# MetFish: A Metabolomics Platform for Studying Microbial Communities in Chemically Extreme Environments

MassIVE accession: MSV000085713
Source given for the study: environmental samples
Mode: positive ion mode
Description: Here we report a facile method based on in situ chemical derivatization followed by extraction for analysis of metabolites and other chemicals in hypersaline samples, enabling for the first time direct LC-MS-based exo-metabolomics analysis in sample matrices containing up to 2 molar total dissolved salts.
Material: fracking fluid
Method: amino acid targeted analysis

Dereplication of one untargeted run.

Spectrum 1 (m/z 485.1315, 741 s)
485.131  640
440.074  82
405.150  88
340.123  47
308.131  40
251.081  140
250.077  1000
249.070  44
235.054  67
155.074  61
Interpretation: Ion C23H25N4O4S2+, likely [M+H]+ of C23H24N4O4S2; structure open. Likely class: Naphthalenes.

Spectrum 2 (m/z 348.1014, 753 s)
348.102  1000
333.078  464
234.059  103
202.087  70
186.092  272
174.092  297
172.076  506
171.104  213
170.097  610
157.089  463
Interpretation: Ion formula C16H18N3O4S+; adduct and structure open. Likely class: Naphthalenes.

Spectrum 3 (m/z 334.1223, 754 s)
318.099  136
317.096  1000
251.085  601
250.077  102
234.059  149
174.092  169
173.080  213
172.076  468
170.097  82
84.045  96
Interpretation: Best ion formula, uncertain: C16H20N3O3S+.

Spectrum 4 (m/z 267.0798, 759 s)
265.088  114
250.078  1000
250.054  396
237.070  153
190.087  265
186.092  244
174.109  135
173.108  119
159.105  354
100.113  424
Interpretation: Best ion formula, uncertain: C12H15N2O3S+.

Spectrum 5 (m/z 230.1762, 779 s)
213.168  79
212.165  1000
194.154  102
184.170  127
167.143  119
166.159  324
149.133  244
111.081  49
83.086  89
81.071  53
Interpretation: Ion C12H24NO3+, likely [M+H]+ of C12H23NO3; structure open. Likely class: Fatty Acyls.
Possible structures for C12H23NO3 [M+H]+ (probability): 12-amino-12-oxododecanoic acid, NC(=O)CCCCCCCCCCC(=O)O (in silico): 0.21; not listed: 0.79

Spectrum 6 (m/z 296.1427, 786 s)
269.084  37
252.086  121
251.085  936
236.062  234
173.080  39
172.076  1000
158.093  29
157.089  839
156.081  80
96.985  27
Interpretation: Ion formula C14H22N3O2S+; adduct and structure open. Likely class: Indoles and derivatives.

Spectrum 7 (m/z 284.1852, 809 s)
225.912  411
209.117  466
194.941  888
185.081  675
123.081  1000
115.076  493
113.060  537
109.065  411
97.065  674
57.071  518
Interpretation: Ion formula C15H26NO4+; adduct and structure open.

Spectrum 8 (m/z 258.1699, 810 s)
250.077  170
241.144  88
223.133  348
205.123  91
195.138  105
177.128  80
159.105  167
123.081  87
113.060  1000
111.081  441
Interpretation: Ion C13H24NO4+, likely [M+NH4]+ of C13H20O4; structure open.

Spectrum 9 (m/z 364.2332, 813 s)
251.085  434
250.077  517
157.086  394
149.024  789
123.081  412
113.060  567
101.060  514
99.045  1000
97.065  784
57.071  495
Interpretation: Ion formula C17H34NO7+; adduct and structure open.

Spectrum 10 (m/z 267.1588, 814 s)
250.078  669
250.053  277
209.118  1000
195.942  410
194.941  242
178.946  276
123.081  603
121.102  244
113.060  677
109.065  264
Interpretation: Ion formula C15H23O4+; adduct and structure open.

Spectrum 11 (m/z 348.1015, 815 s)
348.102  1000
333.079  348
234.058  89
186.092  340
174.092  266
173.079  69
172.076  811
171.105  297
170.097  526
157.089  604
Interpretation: Ion C16H18N3O4S+, likely [M+H]+ of C16H17N3O4S; structure open. Likely class: Naphthalenes.

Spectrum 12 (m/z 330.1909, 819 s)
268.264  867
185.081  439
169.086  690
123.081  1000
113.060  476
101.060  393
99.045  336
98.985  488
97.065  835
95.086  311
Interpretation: Ion C16H28NO6+, likely [M+NH4]+ of C16H24O6; structure open.

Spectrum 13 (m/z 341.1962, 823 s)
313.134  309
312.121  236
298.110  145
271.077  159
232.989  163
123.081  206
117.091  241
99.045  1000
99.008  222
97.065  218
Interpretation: Ion formula C18H29O6+; adduct and structure open.

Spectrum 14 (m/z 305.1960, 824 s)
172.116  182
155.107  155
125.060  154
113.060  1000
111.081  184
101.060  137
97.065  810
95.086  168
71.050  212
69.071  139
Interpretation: Ion C15H29O6+, likely [M+H]+ of C15H28O6; structure open.

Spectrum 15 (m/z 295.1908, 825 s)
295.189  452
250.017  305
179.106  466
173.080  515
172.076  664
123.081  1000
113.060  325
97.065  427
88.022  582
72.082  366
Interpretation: Ion formula C17H27O4+; adduct and structure open.
Possible structures for C17H26O4 [M+H]+ (probability): Phytuberin, CC(=O)OC(C)(C)C1CCC2(C)COC3(C)C=COC23C1: 0.20; not listed: 0.80

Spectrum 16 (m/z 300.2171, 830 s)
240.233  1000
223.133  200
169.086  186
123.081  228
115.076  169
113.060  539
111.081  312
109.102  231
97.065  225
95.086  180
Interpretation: Best ion formula, uncertain: C16H30NO4+.

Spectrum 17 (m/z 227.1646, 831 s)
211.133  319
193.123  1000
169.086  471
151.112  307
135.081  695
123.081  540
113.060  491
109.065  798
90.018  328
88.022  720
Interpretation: Ion formula C13H23O3+; adduct and structure open.

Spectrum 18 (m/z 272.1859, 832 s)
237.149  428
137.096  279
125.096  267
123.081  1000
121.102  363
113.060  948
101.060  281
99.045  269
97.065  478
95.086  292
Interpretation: Ion formula C14H26NO4+; adduct and structure open.

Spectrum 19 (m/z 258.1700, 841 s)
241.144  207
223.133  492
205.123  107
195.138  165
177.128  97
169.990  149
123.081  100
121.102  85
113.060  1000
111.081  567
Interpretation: Ion formula C13H24NO4+; adduct and structure open.

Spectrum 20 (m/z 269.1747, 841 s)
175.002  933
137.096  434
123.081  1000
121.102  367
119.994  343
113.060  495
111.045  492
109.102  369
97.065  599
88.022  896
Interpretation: Ion formula C15H25O4+; adduct and structure open.

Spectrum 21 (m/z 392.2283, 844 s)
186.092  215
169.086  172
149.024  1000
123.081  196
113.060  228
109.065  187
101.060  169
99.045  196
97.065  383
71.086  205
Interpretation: Ion formula C18H34NO8+; adduct and structure open.

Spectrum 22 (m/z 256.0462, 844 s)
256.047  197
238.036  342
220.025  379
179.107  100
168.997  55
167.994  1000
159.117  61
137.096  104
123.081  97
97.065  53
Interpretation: Ion C11H14NO2S2+, likely [M+H]+ of C11H13NO2S2; structure open. Likely class: Benzothiazoles.
Possible structures for C11H13NO2S2 [M+H]+ (probability): CC(O)(CO)CSc1nc2ccccc2s1 (in silico): 0.12; CC(CO)(CO)n1sc2ccccc2c1=S: 0.06; CC(CO)(CO)N=c1ssc2ccccc12: 0.04; not listed: 0.78

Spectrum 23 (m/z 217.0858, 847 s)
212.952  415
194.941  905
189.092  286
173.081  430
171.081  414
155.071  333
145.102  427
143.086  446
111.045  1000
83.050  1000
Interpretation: Ion formula C13H13O3+; adduct and structure open.

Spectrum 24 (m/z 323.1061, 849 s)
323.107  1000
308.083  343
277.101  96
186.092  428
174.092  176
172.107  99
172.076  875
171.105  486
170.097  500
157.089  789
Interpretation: Ion C15H19N2O4S+, likely [M+H]+ of C15H18N2O4S; structure open. Likely class: Naphthalenes.
Possible structures for C15H18N2O4S [M+H]+ (probability): CN(C)c1cccc2c(S(=O)(=O)N(C)CC(=O)O)cccc12: 0.40; CC(NS(=O)(=O)c1cccc2c(N(C)C)cccc12)C(=O)O: 0.19; not listed: 0.41

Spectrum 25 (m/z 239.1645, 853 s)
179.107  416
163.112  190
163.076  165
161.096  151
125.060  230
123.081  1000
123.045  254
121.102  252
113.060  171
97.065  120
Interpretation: Ion formula C14H23O3+; adduct and structure open.

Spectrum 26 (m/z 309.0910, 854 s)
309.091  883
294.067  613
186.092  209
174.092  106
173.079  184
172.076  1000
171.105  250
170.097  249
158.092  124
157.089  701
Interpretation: Ion formula C14H17N2O4S+; adduct and structure open. Likely class: Naphthalenes.

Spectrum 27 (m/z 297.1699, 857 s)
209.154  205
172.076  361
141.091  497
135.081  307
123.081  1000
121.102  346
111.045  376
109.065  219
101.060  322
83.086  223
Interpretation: Ion formula C16H25O5+; adduct and structure open.

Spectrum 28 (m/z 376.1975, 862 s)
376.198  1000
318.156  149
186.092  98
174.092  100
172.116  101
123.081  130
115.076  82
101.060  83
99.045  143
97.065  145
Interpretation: Precursor ion composition C17H30NO8+; no structure assigned.

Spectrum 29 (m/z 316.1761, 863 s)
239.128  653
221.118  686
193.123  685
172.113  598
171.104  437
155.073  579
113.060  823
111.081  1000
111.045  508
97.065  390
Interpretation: Ion formula C15H26NO6+; adduct and structure open.

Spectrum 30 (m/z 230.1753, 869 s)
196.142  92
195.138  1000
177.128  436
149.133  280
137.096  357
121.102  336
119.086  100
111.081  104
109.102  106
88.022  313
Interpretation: Ion C12H24NO3+, likely [M+NH4]+ of C12H20O3; structure open. Likely class: Lactones.

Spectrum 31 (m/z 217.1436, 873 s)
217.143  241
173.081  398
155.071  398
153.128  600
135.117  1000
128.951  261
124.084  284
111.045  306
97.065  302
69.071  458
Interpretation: Ion formula C11H21O4+; adduct and structure open.

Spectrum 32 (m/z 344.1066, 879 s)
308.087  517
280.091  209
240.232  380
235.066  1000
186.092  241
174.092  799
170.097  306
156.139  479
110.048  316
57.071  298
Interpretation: Ion C17H18N3O3S+, likely [M+H]+ of C17H17N3O3S; structure open. Likely class: Naphthalenes.

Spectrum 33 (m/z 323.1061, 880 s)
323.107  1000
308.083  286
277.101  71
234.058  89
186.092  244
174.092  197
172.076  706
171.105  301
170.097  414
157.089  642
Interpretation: Ion C15H19N2O4S+, likely [M+H]+ of C15H18N2O4S; structure open. Likely class: Naphthalenes.
Possible structures for C15H18N2O4S [M+H]+ (probability): CN(C)c1cccc2c(S(=O)(=O)N(C)CC(=O)O)cccc12: 0.40; CC(NS(=O)(=O)c1cccc2c(N(C)C)cccc12)C(=O)O: 0.19; not listed: 0.41

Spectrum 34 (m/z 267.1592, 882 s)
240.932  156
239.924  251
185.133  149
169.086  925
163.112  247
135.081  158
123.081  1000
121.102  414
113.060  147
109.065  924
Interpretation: Ion formula C15H23O4+; adduct and structure open.

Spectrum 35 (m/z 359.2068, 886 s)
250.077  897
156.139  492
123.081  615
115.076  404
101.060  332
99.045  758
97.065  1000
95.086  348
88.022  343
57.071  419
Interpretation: Ion formula C18H31O7+; adduct and structure open.

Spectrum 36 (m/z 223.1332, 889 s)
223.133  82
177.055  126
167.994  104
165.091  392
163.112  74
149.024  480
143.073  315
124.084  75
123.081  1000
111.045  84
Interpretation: Ion formula C13H19O3+; adduct and structure open.

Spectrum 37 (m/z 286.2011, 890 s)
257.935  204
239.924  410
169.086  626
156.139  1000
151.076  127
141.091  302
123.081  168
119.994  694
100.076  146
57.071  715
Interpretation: Ion formula C15H28NO4+; adduct and structure open.

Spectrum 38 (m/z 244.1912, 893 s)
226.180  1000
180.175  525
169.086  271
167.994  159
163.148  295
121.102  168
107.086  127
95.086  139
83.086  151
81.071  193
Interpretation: Ion C13H26NO3+, likely [M+H]+ of C13H25NO3; structure open. Likely class: Fatty Acyls.
Possible structures for C13H25NO3 [M+H]+ (probability): 13-amino-13-oxotridecanoic acid, NC(=O)CCCCCCCCCCCC(=O)O (in silico): 0.21; not listed: 0.79
